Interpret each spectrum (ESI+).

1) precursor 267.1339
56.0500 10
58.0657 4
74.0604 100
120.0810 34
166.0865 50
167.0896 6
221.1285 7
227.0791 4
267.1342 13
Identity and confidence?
H-Thr-Phe-OH, C13H18N2O4, [M+H]+, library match (level 2). SMILES CC(O)C(N)C(=O)NC(Cc1ccccc1)C(=O)O. Eluted at 1.1 min.
Fragment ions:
  m/z 56.0500 C3H6N+
  m/z 58.0657 C3H8N+
  m/z 74.0604 C3H8NO+ (loss of C10H11NO3)
  m/z 120.0810 C8H10N+ phenylalanine immonium
  m/z 166.0865 C9H12NO2+ (*NC(Cc1ccccc1)C(=O)O)
  m/z 221.1285 C12H17N2O2+ (loss of CH2O2)
  m/z 267.1342 C13H19N2O4+ precursor

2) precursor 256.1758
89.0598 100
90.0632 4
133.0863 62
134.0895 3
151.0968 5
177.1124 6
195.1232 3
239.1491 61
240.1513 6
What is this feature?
Best structure, with high confidence: pentaethylene glycol, OCCOCCOCCOCCOCCO (C10H22O6, [M+NH4]+). Estimated probability 0.91. Eluted at 1.0 min.
Fragment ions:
  m/z 89.0598 C4H9O2+ (*CCOCCO)
  m/z 133.0863 C6H13O3+ (*CCOCCOCCO)
  m/z 151.0968 C6H15O4+ (*OCCOCCOCCO)
  m/z 177.1124 C8H17O4+ (*CCOCCOCCOCCO)
  m/z 239.1491 C10H23O6+ (loss of NH3)
Chance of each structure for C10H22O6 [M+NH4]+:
  91% pentaethylene glycol, OCCOCCOCCOCCOCCO
  9% something else

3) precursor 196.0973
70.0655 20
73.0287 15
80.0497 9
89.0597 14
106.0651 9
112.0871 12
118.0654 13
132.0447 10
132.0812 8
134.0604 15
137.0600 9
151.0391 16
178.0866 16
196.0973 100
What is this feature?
Ion formula C10H14NO3+; adduct and structure open. Estimated probability 0.98. Eluted at 1.0 min.
Fragment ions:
  m/z 70.0655 C4H8N+ (loss of C6H6O3)
  m/z 73.0287 C3H5O2+ (loss of C7H9NO)
  m/z 80.0497 C5H6N+ (loss of C5H8O3)
  m/z 89.0597 C4H9O2+ (loss of C6H5NO)
  m/z 106.0651 C7H8N+ (loss of C3H6O3)
  m/z 118.0654 C8H8N+ (loss of C2H6O3)
  m/z 132.0447 C8H6NO+ (loss of C2H8O2)
  m/z 132.0812 C9H10N+ (loss of CH2O2 + H2O)
  m/z 134.0604 C8H8NO+ (loss of C2H6O2)
  m/z 137.0600 C8H9O2+ (loss of C2H5NO)
  m/z 151.0391 C8H7O3+ (loss of C2H7N)
  m/z 178.0866 C10H12NO2+ (loss of H2O)
  m/z 196.0973 C10H14NO3+ precursor

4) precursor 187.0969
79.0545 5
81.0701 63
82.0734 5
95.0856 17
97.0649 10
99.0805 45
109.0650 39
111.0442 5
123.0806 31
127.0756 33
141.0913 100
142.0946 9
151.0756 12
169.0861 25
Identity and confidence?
Ion formula C9H15O4+; adduct and structure open. Estimated probability 1.00. Eluted at 0.9 min.
Fragment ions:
  m/z 79.0545 C6H7+ (loss of C3H8O4)
  m/z 81.0701 C6H9+ (loss of C3H6O4)
  m/z 95.0856 C7H11+ (loss of C2H4O4)
  m/z 97.0649 C6H9O+ (loss of C3H6O3)
  m/z 99.0805 C6H11O+ (loss of C3H4O3)
  m/z 109.0650 C7H9O+ (loss of C2H6O3)
  m/z 111.0442 C6H7O2+ (loss of C3H8O2)
  m/z 123.0806 C8H11O+ (loss of CH2O2 + H2O)
  m/z 127.0756 C7H11O2+ (loss of C2H4O2)
  m/z 141.0913 C8H13O2+ (loss of CH2O2)
  m/z 151.0756 C9H11O2+ (loss of 2 H2O)
  m/z 169.0861 C9H13O3+ (loss of H2O)

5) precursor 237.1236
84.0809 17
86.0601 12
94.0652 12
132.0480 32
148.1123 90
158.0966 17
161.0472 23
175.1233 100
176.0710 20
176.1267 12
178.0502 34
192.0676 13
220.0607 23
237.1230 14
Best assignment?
Ion formula C12H17N2O3+; adduct and structure open. Estimated probability 0.98. Eluted at 0.8 min.
Fragment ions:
  m/z 84.0809 C5H10N+ (loss of C7H7NO3)
  m/z 86.0601 C4H8NO+ (loss of C8H9NO2)
  m/z 94.0652 C6H8N+ (loss of C6H9NO3)
  m/z 148.1123 C10H14N+ (loss of C2H3NO3)
  m/z 158.0966 C11H12N+ (loss of CH5NO3)
  m/z 161.0472 C9H7NO2+•
  m/z 175.1233 C11H15N2+ (loss of CH2O3)
  m/z 176.0710 C10H10NO2+ (loss of C2H7NO)
  m/z 178.0502 C9H8NO3+ (loss of C3H9N)
  m/z 237.1230 C12H17N2O3+ precursor
Chance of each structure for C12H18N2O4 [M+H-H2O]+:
  15% pyrraline, NC(CCCCn1c(C=O)ccc1CO)C(=O)O
  85% something else

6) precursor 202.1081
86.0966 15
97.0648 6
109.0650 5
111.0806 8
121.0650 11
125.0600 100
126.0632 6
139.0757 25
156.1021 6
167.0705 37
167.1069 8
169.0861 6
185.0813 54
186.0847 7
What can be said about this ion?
Ion formula C9H16NO4+; adduct and structure open. Estimated probability 1.00. Eluted at 1.1 min.
Fragment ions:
  m/z 97.0648 C6H9O+ (loss of C3H7NO3)
  m/z 109.0650 C7H9O+ (loss of C2H7NO3)
  m/z 111.0806 C7H11O+ (loss of C2H5NO3)
  m/z 121.0650 C8H9O+ (loss of CH7NO3)
  m/z 125.0600 C7H9O2+ (loss of C2H7NO2)
  m/z 139.0757 C8H11O2+ (loss of CH5NO2)
  m/z 156.1021 C8H14NO2+ (loss of CH2O2)
  m/z 167.0705 C9H11O3+ (loss of H2O + NH3)
  m/z 185.0813 C9H13O4+ (loss of NH3)

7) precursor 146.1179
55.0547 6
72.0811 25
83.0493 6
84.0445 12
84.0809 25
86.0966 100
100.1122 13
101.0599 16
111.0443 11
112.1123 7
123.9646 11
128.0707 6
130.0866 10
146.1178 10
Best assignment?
Ion formula C7H16NO2+; adduct and structure open. Estimated probability 1.00. Eluted at 0.9 min.
Fragment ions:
  m/z 55.0547 C4H7+ (loss of C3H9NO2)
  m/z 72.0811 C4H10N+ (loss of C3H6O2)
  m/z 83.0493 C5H7O+ (loss of C2H9NO)
  m/z 84.0445 C4H6NO+ (loss of C3H10O)
  m/z 84.0809 C5H10N+ (loss of C2H6O2)
  m/z 86.0966 C5H12N+ (loss of C2H4O2)
  m/z 100.1122 C6H14N+ (loss of CH2O2)
  m/z 101.0599 C5H9O2+ (loss of C2H7N)
  m/z 130.0866 C6H12NO2+ (loss of CH4)
  m/z 146.1178 C7H16NO2+ precursor

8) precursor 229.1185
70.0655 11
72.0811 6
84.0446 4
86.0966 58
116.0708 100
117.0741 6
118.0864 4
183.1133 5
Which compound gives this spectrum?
Likely formula C10H16N2O4 ([M+H]+, ion C10H17N2O4+). Estimated probability 0.90. Eluted at 1.0 min.
Fragment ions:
  m/z 70.0655 C4H8N+ (loss of C6H9NO4)
  m/z 72.0811 C4H10N+ (loss of C6H7NO4)
  m/z 84.0446 C4H6NO+ (loss of C6H11NO3)
  m/z 86.0966 C5H12N+ (loss of C5H5NO4)
  m/z 116.0708 C5H10NO2+ (loss of C5H7NO2)
  m/z 183.1133 C9H15N2O2+ (loss of CH2O2)
Chance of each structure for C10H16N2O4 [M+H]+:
  24% Pyroglutamylvaline, CC(C)C(NC(=O)C1CCC(=O)N1)C(=O)O
  3% Hydroxyprolyl-Proline, O=C(O)C1CCCN1C(=O)C1CC(O)CN1
  3% CC(C)C(N)C(=O)N1C(=O)CCC1C(=O)O
  70% something else

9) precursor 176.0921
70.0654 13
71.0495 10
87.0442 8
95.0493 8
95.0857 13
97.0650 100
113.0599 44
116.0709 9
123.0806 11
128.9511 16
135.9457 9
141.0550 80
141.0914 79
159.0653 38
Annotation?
Ion formula C7H14NO4+; adduct and structure open. Possibly formed in the source. Estimated probability 1.00. Eluted at 0.8 min.
Fragment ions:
  m/z 71.0495 C4H7O+ (loss of C3H7NO3)
  m/z 87.0442 C4H7O2+ (loss of C3H7NO2)
  m/z 95.0493 C6H7O+ (loss of CH7NO3)
  m/z 97.0650 C6H9O+ (loss of CH5NO3)
  m/z 113.0599 C6H9O2+ (loss of CH5NO2)
  m/z 141.0550 C7H9O3+ (loss of H2O + NH3)
  m/z 159.0653 C7H11O4+ (loss of NH3)

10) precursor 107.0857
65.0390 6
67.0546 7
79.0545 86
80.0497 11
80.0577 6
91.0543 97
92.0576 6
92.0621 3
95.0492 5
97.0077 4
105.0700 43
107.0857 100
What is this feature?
Ion formula C8H11+; adduct and structure open. Estimated probability 1.00. Eluted at 1.0 min.
Fragment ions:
  m/z 65.0390 C5H5+ (loss of C3H6)
  m/z 67.0546 C5H7+ (loss of C3H4)
  m/z 79.0545 C6H7+ (loss of C2H4)
  m/z 91.0543 C7H7+ (loss of CH4)
  m/z 107.0857 C8H11+ precursor

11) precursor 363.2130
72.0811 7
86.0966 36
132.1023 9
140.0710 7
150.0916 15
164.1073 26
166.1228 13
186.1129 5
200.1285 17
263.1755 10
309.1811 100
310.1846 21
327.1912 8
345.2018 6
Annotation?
Likely formula C16H30N2O7 ([M+H]+, ion C16H31N2O7+). Estimated probability 0.96. Eluted at 1.1 min.
Fragment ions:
  m/z 72.0811 C4H10N+
  m/z 86.0966 C5H12N+
  m/z 132.1023 C6H14NO2+
  m/z 140.0710 C7H10NO2+
  m/z 150.0916 C9H12NO+
  m/z 164.1073 C10H14NO+ (loss of C6H17NO6)
  m/z 166.1228 C10H16NO+ (loss of C6H15NO6)
  m/z 186.1129 C9H16NO3+ (loss of C7H15NO4)
  m/z 200.1285 C10H18NO3+ (loss of C6H13NO4)
  m/z 263.1755 C15H23N2O2+ (loss of CH8O5)
  m/z 309.1811 C16H25N2O4+ (loss of 3 H2O)
  m/z 327.1912 C16H27N2O5+ (loss of 2 H2O)
  m/z 345.2018 C16H29N2O6+ (loss of H2O)

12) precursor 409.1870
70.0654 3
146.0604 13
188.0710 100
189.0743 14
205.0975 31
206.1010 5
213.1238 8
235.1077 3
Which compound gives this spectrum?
Ion formula C22H25N4O4+; adduct and structure open. Estimated probability 0.99. Eluted at 1.1 min.
Fragment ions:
  m/z 146.0604 C9H8NO+
  m/z 188.0710 C11H10NO2+
  m/z 205.0975 C11H13N2O2+
  m/z 213.1238 C10H17N2O3+ (loss of C12H8N2O)
Chance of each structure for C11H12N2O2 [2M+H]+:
  30% Tryptophan, NC(Cc1c[nH]c2ccccc12)C(=O)O
  70% something else

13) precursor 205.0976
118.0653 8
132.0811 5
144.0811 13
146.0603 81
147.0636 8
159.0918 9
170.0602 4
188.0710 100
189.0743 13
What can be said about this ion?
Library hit: Tryptophan; C11H12N2O2; [M+H]+; NC(Cc1c[nH]c2ccccc12)C(=O)O. Ambiguous: O=C(O)CNCc1c[nH]c2ccccc12 fits too. Eluted at 1.1 min.
Fragment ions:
  m/z 118.0653 C8H8N+ (loss of C3H5NO2)
  m/z 132.0811 C9H10N+ (loss of C2H3NO2)
  m/z 144.0811 C10H10N+ (loss of CH3NO2)
  m/z 146.0603 C9H8NO+ (loss of C2H5NO)
  m/z 159.0918 C10H11N2+ (loss of CH2O2)
  m/z 170.0602 C11H8NO+ (loss of H2O + NH3)
  m/z 188.0710 C11H10NO2+ (loss of NH3)

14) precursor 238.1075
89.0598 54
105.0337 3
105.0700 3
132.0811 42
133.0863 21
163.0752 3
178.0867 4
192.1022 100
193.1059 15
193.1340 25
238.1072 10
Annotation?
Likely formula C12H15NO4 ([M+H]+, ion C12H16NO4+). Estimated probability 0.99. Eluted at 1.0 min.
Fragment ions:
  m/z 89.0598 C4H9O2+ (loss of C8H7NO2)
  m/z 132.0811 C9H10N+ (loss of C3H6O4)
  m/z 192.1022 C11H14NO2+ (loss of CH2O2)
  m/z 238.1072 C12H16NO4+ precursor
Chance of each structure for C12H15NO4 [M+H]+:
  30% 2-[(2-methoxyacetyl)amino]-3-phenylpropanoic acid, COCC(=O)NC(Cc1ccccc1)C(=O)O
  3% 2-(2-carboxyethylamino)-3-phenylpropanoic acid, O=C(O)CCNC(Cc1ccccc1)C(=O)O (in silico)
  67% something else

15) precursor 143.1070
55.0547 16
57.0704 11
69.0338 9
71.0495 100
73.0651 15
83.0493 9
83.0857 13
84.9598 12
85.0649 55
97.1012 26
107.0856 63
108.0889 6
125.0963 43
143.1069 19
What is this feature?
Ion formula C8H15O2+; adduct and structure open. Estimated probability 1.00. Eluted at 0.9 min.
Fragment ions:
  m/z 55.0547 C4H7+ (loss of C4H8O2)
  m/z 57.0704 C4H9+ (loss of C4H6O2)
  m/z 69.0338 C4H5O+ (loss of C4H10O)
  m/z 71.0495 C4H7O+ (loss of C4H8O)
  m/z 73.0651 C4H9O+ (loss of C4H6O)
  m/z 83.0493 C5H7O+ (loss of C3H8O)
  m/z 83.0857 C6H11+ (loss of C2H4O2)
  m/z 85.0649 C5H9O+ (loss of C3H6O)
  m/z 97.1012 C7H13+ (loss of CH2O2)
  m/z 107.0856 C8H11+ (loss of 2 H2O)
  m/z 125.0963 C8H13O+ (loss of H2O)
  m/z 143.1069 C8H15O2+ precursor

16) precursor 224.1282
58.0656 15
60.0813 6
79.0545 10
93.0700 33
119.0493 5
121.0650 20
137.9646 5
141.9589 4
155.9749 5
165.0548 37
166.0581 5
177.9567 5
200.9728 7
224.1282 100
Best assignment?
Ion formula C12H18NO3+; adduct and structure open. Estimated probability 1.00. Eluted at 0.9 min.
Fragment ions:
  m/z 58.0656 C3H8N+ (loss of C9H10O3)
  m/z 60.0813 C3H10N+ (loss of C9H8O3)
  m/z 79.0545 C6H7+ (loss of C6H11NO3)
  m/z 93.0700 C7H9+ (loss of C5H9NO3)
  m/z 119.0493 C8H7O+ (loss of C4H11NO2)
  m/z 121.0650 C8H9O+ (loss of C4H9NO2)
  m/z 165.0548 C9H9O3+ (loss of C3H9N)
  m/z 224.1282 C12H18NO3+ precursor

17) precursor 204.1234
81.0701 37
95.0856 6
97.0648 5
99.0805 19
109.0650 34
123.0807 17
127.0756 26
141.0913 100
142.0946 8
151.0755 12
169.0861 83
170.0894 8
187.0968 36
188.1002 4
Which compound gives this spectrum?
Likely formula C9H14O4 ([M+NH4]+, ion C9H18NO4+). Estimated probability 0.93. Eluted at 0.9 min.
Fragment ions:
  m/z 81.0701 C6H9+ (loss of C3H9NO4)
  m/z 95.0856 C7H11+ (loss of C2H7NO4)
  m/z 97.0648 C6H9O+ (loss of C3H9NO3)
  m/z 99.0805 C6H11O+ (loss of C3H7NO3)
  m/z 109.0650 C7H9O+ (loss of C2H9NO3)
  m/z 123.0807 C8H11O+ (loss of CH7NO3)
  m/z 127.0756 C7H11O2+ (loss of C2H7NO2)
  m/z 141.0913 C8H13O2+ (loss of CH5NO2)
  m/z 151.0755 C9H11O2+ (loss of 2 H2O + NH3)
  m/z 169.0861 C9H13O3+ (loss of H2O + NH3)
  m/z 187.0968 C9H15O4+ (loss of NH3)

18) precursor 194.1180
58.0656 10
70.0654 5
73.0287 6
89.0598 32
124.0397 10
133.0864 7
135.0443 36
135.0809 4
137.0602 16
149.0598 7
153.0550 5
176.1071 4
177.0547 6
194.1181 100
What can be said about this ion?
Ion formula C11H16NO2+; adduct and structure open. Estimated probability 0.97. Eluted at 1.2 min.
Fragment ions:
  m/z 58.0656 C3H8N+ (loss of C8H8O2)
  m/z 70.0654 C4H8N+ (loss of C7H8O2)
  m/z 73.0287 C3H5O2+ (loss of C8H11N)
  m/z 124.0397 C6H6NO2+ (loss of C5H10)
  m/z 135.0443 C8H7O2+ (loss of C3H9N)
  m/z 135.0809 C9H11O+ (loss of C2H5NO)
  m/z 137.0602 C8H9O2+ (loss of C3H7N)
  m/z 149.0598 C9H9O2+ (loss of C2H7N)
  m/z 176.1071 C11H14NO+ (loss of H2O)
  m/z 194.1181 C11H16NO2+ precursor

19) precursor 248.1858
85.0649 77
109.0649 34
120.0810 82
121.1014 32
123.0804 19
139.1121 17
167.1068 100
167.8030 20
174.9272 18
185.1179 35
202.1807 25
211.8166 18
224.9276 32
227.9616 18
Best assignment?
Ion formula C12H26NO4+; adduct and structure open. Estimated probability 0.93. Eluted at 1.2 min.
Fragment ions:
  m/z 85.0649 C5H9O+ (loss of C7H17NO3)
  m/z 109.0649 C7H9O+ (loss of C5H17NO3)
  m/z 120.0810 C8H10N+ (loss of C4H16O4)
  m/z 121.1014 C9H13+ (loss of C3H13NO4)
  m/z 123.0804 C8H11O+ (loss of C4H15NO3)
  m/z 139.1121 C9H15O+ (loss of C3H11NO3)
  m/z 167.1068 C10H15O2+ (loss of C2H11NO2)
  m/z 185.1179 C10H17O3+ (loss of C2H9NO)
  m/z 202.1807 C11H24NO2+ (loss of CH2O2)
Chance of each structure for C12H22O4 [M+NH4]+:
  13% 10-ethoxy-10-oxodecanoic acid, CCOC(=O)CCCCCCCCC(=O)O
  87% something else

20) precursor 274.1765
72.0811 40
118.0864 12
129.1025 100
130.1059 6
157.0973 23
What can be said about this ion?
Likely formula C12H23N3O4 ([M+H]+, ion C12H24N3O4+). Estimated probability 1.00. Eluted at 0.9 min.
Fragment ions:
  m/z 72.0811 C4H10N+
  m/z 118.0864 C5H12NO2+ (loss of C7H12N2O2)
  m/z 129.1025 C6H13N2O+ (loss of C6H11NO3)
  m/z 157.0973 C7H13N2O2+ (loss of C5H11NO2)
Chance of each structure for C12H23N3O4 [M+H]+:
  45% Gly-Val-Val, CC(C)C(NC(=O)C(NC(=O)CN)C(C)C)C(=O)O
  5% Val-Gly-Val, CC(C)C(N)C(=O)NCC(=O)NC(C(=O)O)C(C)C
  50% something else

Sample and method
Sample origin: Homo sapiens
Acquired on: Q Exactive
Study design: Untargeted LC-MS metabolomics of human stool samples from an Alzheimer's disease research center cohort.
Run details: material: stool
Data set: U19 Stanford ADRC Samples
Tags: metabolomics, stool samples
